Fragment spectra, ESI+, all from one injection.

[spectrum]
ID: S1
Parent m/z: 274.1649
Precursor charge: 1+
1. 95.085 = 7 = C7H11+
2. 100.075 = 7
3. 101.060 = 29 = C5H9O2+
4. 107.085 = 6 = C8H11+
5. 109.065 = 10 = C7H9O+
6. 111.044 = 23 = C6H7O2+
7. 111.080 = 44 = C7H11O+
8. 113.060 = 63 = C6H9O2+
9. 121.101 = 9 = C9H13+
10. 123.080 = 14 = C8H11O+
11. 135.080 = 9 = C9H11O+
12. 147.117 = 8 = C11H15+
13. 151.111 = 14 = C10H15O+
14. 156.138 = 15 = C9H18NO+
15. 169.085 = 5
16. 169.122 = 19 = C10H17O2+
17. 175.112 = 20 = C12H15O+ (loss of CH9NO4)
18. 179.106 = 24 = C11H15O2+ (loss of C2H9NO3)
19. 181.086 = 65 = C10H13O3+ (loss of C3H11NO2)
20. 183.101 = 5 = C10H15O3+ (loss of C3H9NO2)
21. 183.137 = 10 = C11H19O2+ (loss of C2H5NO3)
22. 193.122 = 76 = C12H17O2+ (loss of CH7NO3)
23. 203.106 = 10 = C13H15O2+ (loss of H9NO3)
24. 211.133 = 46 = C12H19O3+ (loss of CH5NO2)
25. 221.117 = 44 = C13H17O3+ (loss of 2 H2O + NH3)
26. 233.115 = 7
27. 239.128 = 100 = C13H19O4+ (loss of H2O + NH3)
28. 257.138 = 51 = C13H21O5+ (loss of NH3)
ID: Ion formula C13H24NO5+; adduct and structure open. Eluted at 305 s.

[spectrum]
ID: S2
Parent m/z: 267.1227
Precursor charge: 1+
1. 83.049 = 44 = C5H7O+
2. 95.049 = 3
3. 113.060 = 7 = C6H9O2+
4. 123.044 = 24 = C7H7O2+
5. 141.054 = 23 = C7H9O3+
6. 151.039 = 18 = C8H7O3+
7. 169.049 = 64 = C8H9O4+ (loss of C6H10O)
8. 207.065 = 13 = C11H11O4+ (loss of C3H8O)
9. 211.060 = 100 = C10H11O5+ (loss of C4H8)
10. 221.117 = 4
11. 249.076 = 19
12. 267.122 = 16 = C14H19O5+ precursor
ID: Ion formula C14H19O5+; adduct and structure open. Eluted at 307 s.

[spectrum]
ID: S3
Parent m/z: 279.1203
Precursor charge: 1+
1. 149.023 = 100 = C8H5O3+
2. 191.105 = 5 = C10H16NaO2+ (loss of C3H4O3)
3. 279.120 = 98 = C13H20NaO5+ precursor
ID: Ion formula C13H20NaO5+; adduct and structure open. This ion alone may not settle the call. Eluted at 308 s.

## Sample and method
MS platform: Q Exactive
Run type: blank
Dataset: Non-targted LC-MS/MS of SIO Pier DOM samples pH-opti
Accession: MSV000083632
